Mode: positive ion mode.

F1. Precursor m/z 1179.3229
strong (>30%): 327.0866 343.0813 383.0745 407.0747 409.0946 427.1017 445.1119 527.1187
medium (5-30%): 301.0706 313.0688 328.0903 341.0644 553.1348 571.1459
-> Unassigned. Elutes at 6.1 min.

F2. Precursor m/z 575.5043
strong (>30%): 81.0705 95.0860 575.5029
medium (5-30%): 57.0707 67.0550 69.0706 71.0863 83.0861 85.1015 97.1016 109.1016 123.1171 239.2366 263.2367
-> C37H67O4+; most likely C37H68O5 as [M+H-H2O]+. No structure assigned. Likely class: Glycerolipids. Estimated probability 0.93. Elutes at 6.2 min.
Peak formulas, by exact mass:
- m/z 575.5029 C37H67O4+ (precursor)
- m/z 263.2367 C18H31O+
- m/z 239.2366 C16H31O+
- m/z 123.1171 C9H15+
- m/z 109.1016 C8H13+
- m/z 97.1016 C7H13+
- m/z 95.0860 C7H11+
- m/z 85.1015 C6H13+
- m/z 83.0861 C6H11+
- m/z 81.0705 C6H9+
- m/z 71.0863 C5H11+
- m/z 69.0706 C5H9+
- m/z 67.0550 C5H7+
- m/z 57.0707 C4H9+

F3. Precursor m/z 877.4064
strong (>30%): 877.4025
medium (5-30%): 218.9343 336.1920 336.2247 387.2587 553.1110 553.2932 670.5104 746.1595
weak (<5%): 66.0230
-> No confident match or formula. Elutes at 6.1 min.

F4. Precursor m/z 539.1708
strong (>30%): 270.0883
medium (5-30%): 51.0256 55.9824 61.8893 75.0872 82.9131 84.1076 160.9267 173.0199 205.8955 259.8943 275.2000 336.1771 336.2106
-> Unassigned. Elutes at 6.0 min.

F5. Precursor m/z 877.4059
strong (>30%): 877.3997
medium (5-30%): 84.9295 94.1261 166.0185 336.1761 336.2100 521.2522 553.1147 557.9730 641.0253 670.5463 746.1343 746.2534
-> No annotation. Elutes at 6.1 min.

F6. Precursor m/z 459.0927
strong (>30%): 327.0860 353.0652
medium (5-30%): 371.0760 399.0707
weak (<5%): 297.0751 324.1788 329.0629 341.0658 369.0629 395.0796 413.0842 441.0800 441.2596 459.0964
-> Composition C22H19O11+; not identified further. Estimated probability 0.98. Elutes at 6.2 min.
Peak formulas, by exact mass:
- m/z 459.0964 C22H19O11+ (precursor)
- m/z 399.0707 C20H15O9+ (loss of C2H4O2)
- m/z 371.0760 C19H15O8+ (loss of C3H4O3)
- m/z 353.0652 C19H13O7+
- m/z 327.0860 C18H15O6+

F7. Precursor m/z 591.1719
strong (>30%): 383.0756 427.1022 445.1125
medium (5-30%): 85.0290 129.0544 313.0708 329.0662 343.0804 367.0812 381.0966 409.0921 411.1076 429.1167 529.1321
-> C28H31O14+; most likely C28H30O14 as [M+H]+. No structure assigned. Estimated probability 0.89. Elutes at 6.0 min.
Peak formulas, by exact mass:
- m/z 529.1321 C26H25O12+ (loss of C2H6O2)
- m/z 445.1125 C22H21O10+
- m/z 429.1167 C22H21O9+
- m/z 427.1022 C22H19O9+
- m/z 411.1076 C22H19O8+
- m/z 409.0921 C22H17O8+
- m/z 383.0756 C20H15O8+
- m/z 381.0966 C21H17O7+
- m/z 367.0812 C20H15O7+
- m/z 343.0804 C18H15O7+
- m/z 329.0662 C17H13O7+
- m/z 313.0708 C17H13O6+
- m/z 129.0544 C6H9O3+
- m/z 85.0290 C4H5O2+
Possible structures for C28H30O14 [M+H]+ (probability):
- 0.12 COc1cc(-c2cc(=O)c3c(O)c(C4OC(C)C(O)C(=O)C4OC4OC(C)C(O)C(O)C4O)c(O)cc3o2)ccc1O (in silico)
- 0.88 something else

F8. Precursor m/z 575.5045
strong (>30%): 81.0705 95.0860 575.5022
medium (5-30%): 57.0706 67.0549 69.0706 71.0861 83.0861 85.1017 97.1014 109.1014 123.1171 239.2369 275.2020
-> C37H67O4+; most likely C37H68O5 as [M+H-H2O]+. No structure assigned. Estimated probability 0.94. Elutes at 6.2 min.
Peak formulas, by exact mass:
- m/z 575.5022 C37H67O4+ (precursor)
- m/z 275.2020 C18H27O2+
- m/z 239.2369 C16H31O+
- m/z 123.1171 C9H15+
- m/z 109.1014 C8H13+
- m/z 97.1014 C7H13+
- m/z 95.0860 C7H11+
- m/z 85.1017 C6H13+
- m/z 83.0861 C6H11+
- m/z 81.0705 C6H9+
- m/z 71.0861 C5H11+
- m/z 69.0706 C5H9+
- m/z 67.0549 C5H7+
- m/z 57.0706 C4H9+

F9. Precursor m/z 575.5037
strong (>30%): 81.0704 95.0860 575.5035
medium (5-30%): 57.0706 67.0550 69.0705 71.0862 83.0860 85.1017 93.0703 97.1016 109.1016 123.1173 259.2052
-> C37H67O4+; most likely C37H68O5 as [M+H-H2O]+. No structure assigned. Estimated probability 0.93. Elutes at 6.4 min.
Peak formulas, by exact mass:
- m/z 575.5035 C37H67O4+ (precursor)
- m/z 259.2052 C18H27O+
- m/z 123.1173 C9H15+
- m/z 109.1016 C8H13+
- m/z 97.1016 C7H13+
- m/z 95.0860 C7H11+
- m/z 93.0703 C7H9+
- m/z 85.1017 C6H13+
- m/z 83.0860 C6H11+
- m/z 81.0704 C6H9+
- m/z 71.0862 C5H11+
- m/z 69.0705 C5H9+
- m/z 67.0550 C5H7+
- m/z 57.0706 C4H9+

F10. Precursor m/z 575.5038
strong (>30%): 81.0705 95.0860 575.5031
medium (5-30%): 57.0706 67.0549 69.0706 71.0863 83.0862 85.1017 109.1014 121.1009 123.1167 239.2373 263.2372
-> C37H67O4+; most likely C37H68O5 as [M+H-H2O]+. No structure assigned. Estimated probability 0.94. Elutes at 6.4 min.
Peak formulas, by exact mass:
- m/z 575.5031 C37H67O4+ (precursor)
- m/z 263.2372 C18H31O+
- m/z 239.2373 C16H31O+
- m/z 123.1167 C9H15+
- m/z 121.1009 C9H13+
- m/z 109.1014 C8H13+
- m/z 95.0860 C7H11+
- m/z 85.1017 C6H13+
- m/z 83.0862 C6H11+
- m/z 81.0705 C6H9+
- m/z 71.0863 C5H11+
- m/z 69.0706 C5H9+
- m/z 67.0549 C5H7+
- m/z 57.0706 C4H9+

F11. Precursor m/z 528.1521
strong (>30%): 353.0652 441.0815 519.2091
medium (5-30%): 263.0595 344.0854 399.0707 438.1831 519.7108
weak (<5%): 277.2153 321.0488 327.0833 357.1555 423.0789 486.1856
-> Unassigned. Elutes at 6.0 min.

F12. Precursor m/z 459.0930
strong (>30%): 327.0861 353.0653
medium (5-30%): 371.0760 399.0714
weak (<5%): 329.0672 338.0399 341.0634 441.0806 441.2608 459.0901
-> Composition C22H19O11+; not identified further. Estimated probability 0.98. Elutes at 6.2 min.
Peak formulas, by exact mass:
- m/z 459.0901 C22H19O11+ (precursor)
- m/z 441.0806 C22H17O10+ (loss of H2O)
- m/z 399.0714 C20H15O9+ (loss of C2H4O2)
- m/z 371.0760 C19H15O8+ (loss of C3H4O3)
- m/z 353.0653 C19H13O7+
- m/z 327.0861 C18H15O6+

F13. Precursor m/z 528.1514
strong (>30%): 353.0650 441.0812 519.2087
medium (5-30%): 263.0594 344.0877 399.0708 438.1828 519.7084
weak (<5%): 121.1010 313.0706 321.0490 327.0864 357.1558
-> No confident match or formula. Elutes at 6.0 min.

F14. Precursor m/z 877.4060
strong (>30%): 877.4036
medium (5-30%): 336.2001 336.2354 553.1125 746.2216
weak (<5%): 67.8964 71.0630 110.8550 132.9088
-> No confident match or formula. Elutes at 6.1 min.

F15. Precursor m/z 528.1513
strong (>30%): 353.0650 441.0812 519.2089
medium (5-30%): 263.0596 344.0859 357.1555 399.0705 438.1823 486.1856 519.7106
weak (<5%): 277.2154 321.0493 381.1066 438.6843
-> Unassigned. Elutes at 6.0 min.

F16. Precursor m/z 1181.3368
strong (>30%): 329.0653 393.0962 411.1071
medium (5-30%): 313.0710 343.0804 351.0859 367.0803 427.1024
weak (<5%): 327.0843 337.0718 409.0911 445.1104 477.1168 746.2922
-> Composition C56H61O28+; not identified further. Estimated probability 0.97. Elutes at 5.9 min.
Peak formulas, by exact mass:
- m/z 427.1024 C22H19O9+
- m/z 411.1071 C22H19O8+
- m/z 409.0911 C22H17O8+
- m/z 393.0962 C22H17O7+
- m/z 367.0803 C20H15O7+
- m/z 351.0859 C20H15O6+
- m/z 343.0804 C18H15O7+
- m/z 329.0653 C17H13O7+
- m/z 313.0710 C17H13O6+

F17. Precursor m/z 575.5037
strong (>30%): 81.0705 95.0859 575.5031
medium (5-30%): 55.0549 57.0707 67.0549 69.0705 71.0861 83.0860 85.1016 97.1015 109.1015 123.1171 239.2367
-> C37H67O4+; most likely C37H68O5 as [M+H-H2O]+. No structure assigned. Estimated probability 0.94. Elutes at 6.3 min.
Peak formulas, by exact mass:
- m/z 575.5031 C37H67O4+ (precursor)
- m/z 239.2367 C16H31O+
- m/z 123.1171 C9H15+
- m/z 109.1015 C8H13+
- m/z 97.1015 C7H13+
- m/z 95.0859 C7H11+
- m/z 85.1016 C6H13+
- m/z 83.0860 C6H11+
- m/z 81.0705 C6H9+
- m/z 71.0861 C5H11+
- m/z 69.0705 C5H9+
- m/z 67.0549 C5H7+
- m/z 57.0707 C4H9+
- m/z 55.0549 C4H7+

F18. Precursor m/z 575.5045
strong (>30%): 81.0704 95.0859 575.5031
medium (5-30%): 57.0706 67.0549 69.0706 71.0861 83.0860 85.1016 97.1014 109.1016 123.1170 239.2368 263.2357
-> C37H67O4+; most likely C37H68O5 as [M+H-H2O]+. No structure assigned. Likely class: Glycerolipids. Estimated probability 0.92. Elutes at 6.2 min.
Peak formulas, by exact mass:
- m/z 575.5031 C37H67O4+ (precursor)
- m/z 239.2368 C16H31O+
- m/z 123.1170 C9H15+
- m/z 109.1016 C8H13+
- m/z 97.1014 C7H13+
- m/z 95.0859 C7H11+
- m/z 85.1016 C6H13+
- m/z 83.0860 C6H11+
- m/z 81.0704 C6H9+
- m/z 71.0861 C5H11+
- m/z 69.0706 C5H9+
- m/z 67.0549 C5H7+
- m/z 57.0706 C4H9+

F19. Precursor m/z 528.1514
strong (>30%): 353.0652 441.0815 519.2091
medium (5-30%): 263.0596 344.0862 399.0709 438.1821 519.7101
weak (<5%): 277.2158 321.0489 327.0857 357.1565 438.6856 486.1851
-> No annotation. Elutes at 5.9 min.

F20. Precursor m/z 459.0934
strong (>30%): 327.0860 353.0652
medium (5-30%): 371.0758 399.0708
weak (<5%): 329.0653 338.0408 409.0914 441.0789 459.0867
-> Composition C22H19O11+; not identified further. Estimated probability 0.98. Elutes at 6.1 min.
Peak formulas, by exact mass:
- m/z 399.0708 C20H15O9+ (loss of C2H4O2)
- m/z 371.0758 C19H15O8+ (loss of C3H4O3)
- m/z 353.0652 C19H13O7+
- m/z 327.0860 C18H15O6+

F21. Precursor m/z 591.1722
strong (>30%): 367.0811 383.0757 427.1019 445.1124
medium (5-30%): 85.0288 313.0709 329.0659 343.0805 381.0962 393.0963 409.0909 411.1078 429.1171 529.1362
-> C28H31O14+; most likely C28H30O14 as [M+H]+. No structure assigned. Estimated probability 0.90. Elutes at 6.0 min.
Peak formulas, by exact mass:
- m/z 529.1362 C26H25O12+ (loss of C2H6O2)
- m/z 445.1124 C22H21O10+
- m/z 429.1171 C22H21O9+
- m/z 427.1019 C22H19O9+
- m/z 411.1078 C22H19O8+
- m/z 409.0909 C22H17O8+
- m/z 393.0963 C22H17O7+
- m/z 383.0757 C20H15O8+
- m/z 381.0962 C21H17O7+
- m/z 367.0811 C20H15O7+
- m/z 343.0805 C18H15O7+
- m/z 329.0659 C17H13O7+
- m/z 313.0709 C17H13O6+
- m/z 85.0288 C4H5O2+
Possible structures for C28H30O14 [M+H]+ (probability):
- 0.12 COc1cc(-c2cc(=O)c3c(O)c(C4OC(C)C(O)C(=O)C4OC4OC(C)C(O)C(O)C4O)c(O)cc3o2)ccc1O (in silico)
- 0.88 something else

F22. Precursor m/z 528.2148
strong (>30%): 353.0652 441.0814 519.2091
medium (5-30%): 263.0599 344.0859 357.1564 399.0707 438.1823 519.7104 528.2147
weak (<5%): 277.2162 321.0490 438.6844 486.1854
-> Unassigned. Elutes at 6.0 min.

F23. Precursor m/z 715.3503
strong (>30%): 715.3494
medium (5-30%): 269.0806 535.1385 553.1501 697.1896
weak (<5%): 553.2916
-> Unknown. Elutes at 6.3 min.

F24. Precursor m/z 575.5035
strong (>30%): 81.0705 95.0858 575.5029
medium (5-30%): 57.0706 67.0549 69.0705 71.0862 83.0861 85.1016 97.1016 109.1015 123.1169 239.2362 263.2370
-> C37H67O4+; most likely C37H68O5 as [M+H-H2O]+. No structure assigned. Estimated probability 0.95. Elutes at 6.3 min.
Peak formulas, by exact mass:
- m/z 575.5029 C37H67O4+ (precursor)
- m/z 263.2370 C18H31O+
- m/z 239.2362 C16H31O+
- m/z 123.1169 C9H15+
- m/z 109.1015 C8H13+
- m/z 97.1016 C7H13+
- m/z 95.0858 C7H11+
- m/z 85.1016 C6H13+
- m/z 83.0861 C6H11+
- m/z 81.0705 C6H9+
- m/z 71.0862 C5H11+
- m/z 69.0705 C5H9+
- m/z 67.0549 C5H7+
- m/z 57.0706 C4H9+

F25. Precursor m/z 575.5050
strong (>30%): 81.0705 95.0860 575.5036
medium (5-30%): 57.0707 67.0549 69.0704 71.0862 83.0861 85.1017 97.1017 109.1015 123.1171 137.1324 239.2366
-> C37H67O4+; most likely C37H68O5 as [M+H-H2O]+. No structure assigned. Estimated probability 0.92. Elutes at 6.1 min.
Peak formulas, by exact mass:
- m/z 575.5036 C37H67O4+ (precursor)
- m/z 239.2366 C16H31O+
- m/z 137.1324 C10H17+
- m/z 123.1171 C9H15+
- m/z 109.1015 C8H13+
- m/z 97.1017 C7H13+
- m/z 95.0860 C7H11+
- m/z 85.1017 C6H13+
- m/z 83.0861 C6H11+
- m/z 81.0705 C6H9+
- m/z 71.0862 C5H11+
- m/z 69.0704 C5H9+
- m/z 67.0549 C5H7+
- m/z 57.0707 C4H9+

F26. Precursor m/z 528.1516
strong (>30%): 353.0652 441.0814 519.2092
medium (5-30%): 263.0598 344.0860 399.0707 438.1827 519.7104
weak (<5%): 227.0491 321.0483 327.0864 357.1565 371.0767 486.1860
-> Unknown. Elutes at 6.0 min.

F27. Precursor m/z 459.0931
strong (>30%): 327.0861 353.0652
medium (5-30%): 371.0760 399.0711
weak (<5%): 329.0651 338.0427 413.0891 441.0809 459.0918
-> Composition C22H19O11+; not identified further. Estimated probability 0.98. Elutes at 6.2 min.
Peak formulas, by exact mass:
- m/z 459.0918 C22H19O11+ (precursor)
- m/z 399.0711 C20H15O9+ (loss of C2H4O2)
- m/z 371.0760 C19H15O8+ (loss of C3H4O3)
- m/z 353.0652 C19H13O7+
- m/z 327.0861 C18H15O6+

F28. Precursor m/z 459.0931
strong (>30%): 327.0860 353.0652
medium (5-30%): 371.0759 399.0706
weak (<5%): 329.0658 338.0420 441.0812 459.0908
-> Composition C22H19O11+; not identified further. Estimated probability 0.98. Elutes at 6.2 min.
Peak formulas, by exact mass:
- m/z 459.0908 C22H19O11+ (precursor)
- m/z 399.0706 C20H15O9+ (loss of C2H4O2)
- m/z 371.0759 C19H15O8+ (loss of C3H4O3)
- m/z 353.0652 C19H13O7+
- m/z 327.0860 C18H15O6+

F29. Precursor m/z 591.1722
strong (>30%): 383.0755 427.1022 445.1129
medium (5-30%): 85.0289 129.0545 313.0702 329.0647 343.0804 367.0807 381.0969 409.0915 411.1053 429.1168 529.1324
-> C28H31O14+; most likely C28H30O14 as [M+H]+. No structure assigned. Likely class: Flavonoids. Estimated probability 0.90. Elutes at 6.1 min.
Peak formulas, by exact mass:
- m/z 529.1324 C26H25O12+ (loss of C2H6O2)
- m/z 445.1129 C22H21O10+
- m/z 429.1168 C22H21O9+
- m/z 427.1022 C22H19O9+
- m/z 409.0915 C22H17O8+
- m/z 383.0755 C20H15O8+
- m/z 381.0969 C21H17O7+
- m/z 367.0807 C20H15O7+
- m/z 343.0804 C18H15O7+
- m/z 329.0647 C17H13O7+
- m/z 313.0702 C17H13O6+
- m/z 129.0545 C6H9O3+
- m/z 85.0289 C4H5O2+
Possible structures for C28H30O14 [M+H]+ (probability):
- 0.12 COc1cc(-c2cc(=O)c3c(O)c(C4OC(C)C(O)C(=O)C4OC4OC(C)C(O)C(O)C4O)c(O)cc3o2)ccc1O (in silico)
- 0.88 something else

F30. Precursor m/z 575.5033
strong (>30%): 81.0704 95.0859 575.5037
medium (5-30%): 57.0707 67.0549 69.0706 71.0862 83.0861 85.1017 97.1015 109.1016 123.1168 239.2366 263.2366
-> C37H67O4+; most likely C37H68O5 as [M+H-H2O]+. No structure assigned. Likely class: Glycerolipids. Estimated probability 0.95. Elutes at 6.3 min.
Peak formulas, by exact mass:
- m/z 575.5037 C37H67O4+ (precursor)
- m/z 263.2366 C18H31O+
- m/z 239.2366 C16H31O+
- m/z 123.1168 C9H15+
- m/z 109.1016 C8H13+
- m/z 97.1015 C7H13+
- m/z 95.0859 C7H11+
- m/z 85.1017 C6H13+
- m/z 83.0861 C6H11+
- m/z 81.0704 C6H9+
- m/z 71.0862 C5H11+
- m/z 69.0706 C5H9+
- m/z 67.0549 C5H7+
- m/z 57.0707 C4H9+

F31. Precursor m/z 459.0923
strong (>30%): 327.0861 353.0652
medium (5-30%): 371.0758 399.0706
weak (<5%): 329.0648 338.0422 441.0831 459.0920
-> Composition C22H19O11+; not identified further. Estimated probability 0.98. Elutes at 6.2 min.
Peak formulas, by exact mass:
- m/z 459.0920 C22H19O11+ (precursor)
- m/z 399.0706 C20H15O9+ (loss of C2H4O2)
- m/z 371.0758 C19H15O8+ (loss of C3H4O3)
- m/z 353.0652 C19H13O7+
- m/z 327.0861 C18H15O6+

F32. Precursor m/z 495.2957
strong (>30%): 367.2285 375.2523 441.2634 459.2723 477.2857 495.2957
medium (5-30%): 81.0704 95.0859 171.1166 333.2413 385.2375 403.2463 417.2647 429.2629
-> Best ion formula, uncertain: C27H43O8+. Estimated probability 0.81. Elutes at 6.1 min.
Peak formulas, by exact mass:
- m/z 495.2957 C27H43O8+ (precursor)
- m/z 477.2857 C27H41O7+ (loss of H2O)
- m/z 459.2723 C27H39O6+ (loss of 2 H2O)
- m/z 441.2634 C27H37O5+ (loss of 3 H2O)
- m/z 429.2629 C26H37O5+ (loss of CH6O3)
- m/z 417.2647 C25H37O5+ (loss of C2H6O3)
- m/z 403.2463 C24H35O5+ (loss of C3H8O3)
- m/z 385.2375 C24H33O4+
- m/z 375.2523 C23H35O4+
- m/z 367.2285 C24H31O3+
- m/z 333.2413 C21H33O3+
- m/z 171.1166 C13H15+
- m/z 95.0859 C7H11+
- m/z 81.0704 C6H9+

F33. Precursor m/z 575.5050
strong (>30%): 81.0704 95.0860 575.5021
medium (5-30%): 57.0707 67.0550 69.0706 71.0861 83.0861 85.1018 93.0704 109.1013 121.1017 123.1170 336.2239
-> C37H67O4+; most likely C37H68O5 as [M+H-H2O]+. No structure assigned. Estimated probability 0.92. Elutes at 6.1 min.
Peak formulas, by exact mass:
- m/z 575.5021 C37H67O4+ (precursor)
- m/z 123.1170 C9H15+
- m/z 121.1017 C9H13+
- m/z 109.1013 C8H13+
- m/z 95.0860 C7H11+
- m/z 93.0704 C7H9+
- m/z 85.1018 C6H13+
- m/z 83.0861 C6H11+
- m/z 81.0704 C6H9+
- m/z 71.0861 C5H11+
- m/z 69.0706 C5H9+
- m/z 67.0550 C5H7+
- m/z 57.0707 C4H9+

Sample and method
Species: Senna hebecarpa
Acquired on: Orbitrap Fusion
Setting: botanical garden, adult live plants
Study: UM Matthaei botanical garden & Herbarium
